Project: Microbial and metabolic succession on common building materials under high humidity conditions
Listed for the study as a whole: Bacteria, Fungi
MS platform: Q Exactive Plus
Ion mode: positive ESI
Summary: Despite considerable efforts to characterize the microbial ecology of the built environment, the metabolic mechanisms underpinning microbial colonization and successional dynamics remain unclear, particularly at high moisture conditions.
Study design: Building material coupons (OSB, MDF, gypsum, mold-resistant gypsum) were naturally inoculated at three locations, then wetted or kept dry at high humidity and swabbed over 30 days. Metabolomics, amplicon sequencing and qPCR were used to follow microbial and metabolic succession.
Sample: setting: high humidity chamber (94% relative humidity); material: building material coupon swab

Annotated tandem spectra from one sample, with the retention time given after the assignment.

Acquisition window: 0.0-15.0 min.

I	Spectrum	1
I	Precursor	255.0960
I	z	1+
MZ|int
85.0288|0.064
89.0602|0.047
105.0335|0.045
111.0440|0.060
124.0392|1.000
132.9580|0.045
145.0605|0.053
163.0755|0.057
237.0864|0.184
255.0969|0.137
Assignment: Fragments: 237.0864 C11H13N2O4+, 163.0755 C10H11O2+, 145.0605 C5H9N2O3+, 124.0392 C6H6NO2+, 111.0440 C6H7O2+, 85.0288 C4H5O2+. Ion formula probably C11H15N2O5+. Eluted at 2.0 min.

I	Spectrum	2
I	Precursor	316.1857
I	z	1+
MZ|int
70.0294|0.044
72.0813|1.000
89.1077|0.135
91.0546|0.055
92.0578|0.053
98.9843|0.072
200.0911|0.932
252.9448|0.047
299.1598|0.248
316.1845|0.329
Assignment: Fragment formulas: 299.1598 C14H23N2O5+, 200.0911 C9H14NO4+, 72.0813 C4H10N+. C14H26N3O5+; most likely C14H25N3O5 as [M+H]+. No structure assigned. Class: Carboxylic acids and derivatives. Eluted at 2.3 min.
Ranked candidates for C14H25N3O5 [M+H]+: CC(C)CC(NC(=O)C1OC1C(=O)O)C(=O)NCCCCN (0.37); CCC(C)C(NC(=O)C1OC1C(=O)O)C(=O)NCCCCN (0.11); none of these (0.52)

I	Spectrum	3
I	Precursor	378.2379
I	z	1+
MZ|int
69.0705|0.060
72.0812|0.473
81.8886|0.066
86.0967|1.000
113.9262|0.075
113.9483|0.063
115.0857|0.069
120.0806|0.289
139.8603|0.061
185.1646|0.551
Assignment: Peaks explained: 185.1646 C10H21N2O+, 86.0967 C5H12N+, 72.0812 C4H10N+. C20H32N3O4+; most likely C20H31N3O4 as [M+H]+. No structure assigned. Class: Polypeptides. Eluted at 7.5 min.
Ranked candidates for C20H31N3O4 [M+H]+: Ile-Val-Phe, CCC(C)C(N)C(=O)NC(C(=O)NC(Cc1ccccc1)C(=O)O)C(C)C (0.44); Leu-Val-Phe, CC(C)CC(N)C(=O)NC(C(=O)NC(Cc1ccccc1)C(=O)O)C(C)C (0.04); Val-Ile-Phe, CCC(C)C(NC(=O)C(N)C(C)C)C(=O)NC(Cc1ccccc1)C(=O)O (0.03); none of these (0.49)

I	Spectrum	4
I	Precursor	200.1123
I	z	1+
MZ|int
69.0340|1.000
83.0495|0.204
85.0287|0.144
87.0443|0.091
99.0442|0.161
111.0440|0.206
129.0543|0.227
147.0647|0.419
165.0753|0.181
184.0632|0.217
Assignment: Main product ions: 147.0647 C6H11O4+, 129.0543 C6H9O3+, 69.0340 C4H5O+. Tentative: Mannitol (C6H14O6, [M+NH4]+), OCC(O)C(O)C(O)C(O)CO, or a close isomer. Class: Organooxygen compounds. Eluted at 1.8 min.

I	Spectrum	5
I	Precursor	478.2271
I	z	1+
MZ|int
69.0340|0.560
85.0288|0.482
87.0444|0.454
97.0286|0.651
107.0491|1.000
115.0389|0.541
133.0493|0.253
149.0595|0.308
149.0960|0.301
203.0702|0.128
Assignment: Peaks explained: 115.0389 C5H7O3+, 107.0491 C7H7O+, 97.0286 C5H5O2+, 87.0444 C4H7O2+, 85.0288 C4H5O2+, 69.0340 C4H5O+. Ion formula C21H36NO11+; adduct and structure open. Class: Fatty Acyls. Eluted at 7.5 min.

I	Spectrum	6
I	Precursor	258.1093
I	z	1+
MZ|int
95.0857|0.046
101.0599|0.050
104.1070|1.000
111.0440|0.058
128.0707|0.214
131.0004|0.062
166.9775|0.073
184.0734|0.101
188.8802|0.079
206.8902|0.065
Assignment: Peaks explained: 184.0734 C5H15NO4P+, 128.0707 C6H10NO2+, 104.1070 C5H14NO+. Ion formula C8H21NO6P+; adduct and structure open. Eluted at 2.6 min.

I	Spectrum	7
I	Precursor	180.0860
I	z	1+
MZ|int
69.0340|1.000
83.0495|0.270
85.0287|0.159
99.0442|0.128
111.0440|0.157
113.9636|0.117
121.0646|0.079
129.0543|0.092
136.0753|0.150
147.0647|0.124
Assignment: Main product ions: 99.0442 C5H7O2+, 85.0287 C4H5O2+, 83.0495 C5H7O+, 69.0340 C4H5O+. Ion formula C6H14NO5+; adduct and structure open. Eluted at 2.0 min.

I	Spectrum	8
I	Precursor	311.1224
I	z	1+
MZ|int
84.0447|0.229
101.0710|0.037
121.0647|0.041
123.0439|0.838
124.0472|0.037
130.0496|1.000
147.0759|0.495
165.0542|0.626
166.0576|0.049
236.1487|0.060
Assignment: Main product ions: 165.0542 C9H9O3+, 130.0496 C5H8NO3+, 123.0439 C7H7O2+. C14H19N2O6+; most likely C14H18N2O6 as [M+H]+. No structure assigned. Class: Phenylpropanoic acids. Eluted at 1.6 min.
Ranked candidates for C14H18N2O6 [M+H]+: NC(CCC(=O)NC(CC(=O)O)c1ccc(O)cc1)C(=O)O (in silico) (0.14); none of these (0.86)

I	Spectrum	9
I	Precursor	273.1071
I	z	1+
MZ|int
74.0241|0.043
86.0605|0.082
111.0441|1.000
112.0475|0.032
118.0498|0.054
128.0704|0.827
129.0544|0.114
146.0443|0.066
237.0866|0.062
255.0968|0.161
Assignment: Fragment formulas: 255.0968 C11H15N2O5+, 146.0443 C5H8NO4+, 129.0544 C6H9O3+, 128.0704 C6H10NO2+, 111.0441 C6H7O2+, 86.0605 C4H8NO+. C11H17N2O6+; most likely C11H16N2O6 as [M+H]+. No structure assigned. Class: Carboxylic acids and derivatives. Eluted at 2.0 min.

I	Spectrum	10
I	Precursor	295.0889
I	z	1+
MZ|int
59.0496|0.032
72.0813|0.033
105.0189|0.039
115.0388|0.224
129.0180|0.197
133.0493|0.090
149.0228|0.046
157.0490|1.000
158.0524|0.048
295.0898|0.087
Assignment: Ion formula C11H16N2NaO6+; adduct and structure open. Class: Carboxylic acids and derivatives. Another ion of the same compound would help confirm this. Eluted at 2.0 min.

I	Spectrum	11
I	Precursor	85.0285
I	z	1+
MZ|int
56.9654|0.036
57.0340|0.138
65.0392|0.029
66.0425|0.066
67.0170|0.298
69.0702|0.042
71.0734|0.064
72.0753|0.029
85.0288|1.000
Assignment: Fragment formulas: 67.0170 C4H3O+, 57.0340 C3H5O+. Ion formula C4H5O2+; adduct and structure open. Possibly formed in the source. Eluted at 1.8 min.

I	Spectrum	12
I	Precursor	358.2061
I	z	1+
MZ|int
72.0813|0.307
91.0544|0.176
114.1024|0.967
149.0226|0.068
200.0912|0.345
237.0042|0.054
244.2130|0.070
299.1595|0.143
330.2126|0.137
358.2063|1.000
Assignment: Main product ions: 330.2126 C14H28N5O4+, 299.1595 C14H23N2O5+, 244.2130 C11H26N5O+, 200.0912 C9H14NO4+, 114.1024 C5H12N3+, 72.0813 C4H10N+. [M+H]+ of C15H27N5O5. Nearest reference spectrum 3-[[(2S)-1-(4-carbamimidamidobutylamino)-4-methyl-1-oxopentan-2-yl]carbamoyl]oxirane-2-carboxylic acid, C(=O)(NC(CC(C)C)C(=O)NCCCCN=C(N)N)C1OC1C(=O)O; the fit is partial, so an isomer is as likely. Compound class: Organoheterocyclic compounds / Epoxides. Eluted at 2.6 min.

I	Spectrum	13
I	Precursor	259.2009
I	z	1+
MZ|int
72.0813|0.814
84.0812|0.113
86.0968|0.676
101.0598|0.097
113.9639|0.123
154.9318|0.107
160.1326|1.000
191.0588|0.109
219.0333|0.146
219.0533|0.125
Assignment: Peaks explained: 160.1326 C8H18NO2+, 86.0968 C5H12N+, 84.0812 C5H10N+, 72.0813 C4H10N+. C13H27N2O3+; most likely C13H26N2O3 as [M+H]+. No structure assigned. Class: Carboxylic acids and derivatives. Eluted at 7.3 min.
Ranked candidates for C13H26N2O3 [M+H]+: CCOC(=O)C(NC(=O)C(N)C(C)C)C(C)CC (in silico) (0.13); none of these (0.87)

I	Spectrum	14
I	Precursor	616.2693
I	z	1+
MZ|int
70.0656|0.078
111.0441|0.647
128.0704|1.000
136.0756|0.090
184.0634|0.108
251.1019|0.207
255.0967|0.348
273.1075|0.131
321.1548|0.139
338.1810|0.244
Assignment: Fragments: 255.0967 C11H15N2O5+, 128.0704 C6H10NO2+, 111.0441 C6H7O2+. C28H38N7O9+; most likely C28H37N7O9 as [M+H]+. No structure assigned. Class: Polypeptides. Eluted at 1.7 min.

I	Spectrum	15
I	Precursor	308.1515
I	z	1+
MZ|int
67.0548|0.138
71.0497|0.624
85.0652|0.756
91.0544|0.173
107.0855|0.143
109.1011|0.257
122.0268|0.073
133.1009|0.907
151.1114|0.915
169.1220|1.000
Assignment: Assigned ions: 169.1220 C10H17O2+, 151.1114 C10H15O+, 133.1009 C10H13+, 109.1011 C8H13+, 85.0652 C5H9O+, 71.0497 C4H7O+. Ion formula C13H26NO5S+; adduct and structure open. Class: Carboxylic acids and derivatives. Eluted at 7.3 min.

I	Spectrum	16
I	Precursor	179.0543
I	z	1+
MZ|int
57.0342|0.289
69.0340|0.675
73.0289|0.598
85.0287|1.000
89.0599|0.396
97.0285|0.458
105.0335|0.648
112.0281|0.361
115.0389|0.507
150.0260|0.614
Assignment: Assigned ions: 115.0389 C5H7O3+, 85.0287 C4H5O2+, 73.0289 C3H5O2+, 69.0340 C4H5O+. C6H11O6+; most likely C6H10O6 as [M+H]+. No structure assigned. Eluted at 1.7 min.
Ranked candidates for C6H10O6 [M+H]+: Glucono-1,5-lactone, O=C1OC(CO)C(O)C(O)C1O (0.21); 2,6-dioxabicyclo[3.2.1]octane-3,4,7,8-tetrol, OC1OC2C(O)OC(C1O)C2O (0.19); 2,3,3a,5,6,6a-hexahydrofuro[3,2-b]furan-2,3,5,6-tetrol, OC1OC2C(O)C(O)OC2C1O (0.08); none of these (0.52)
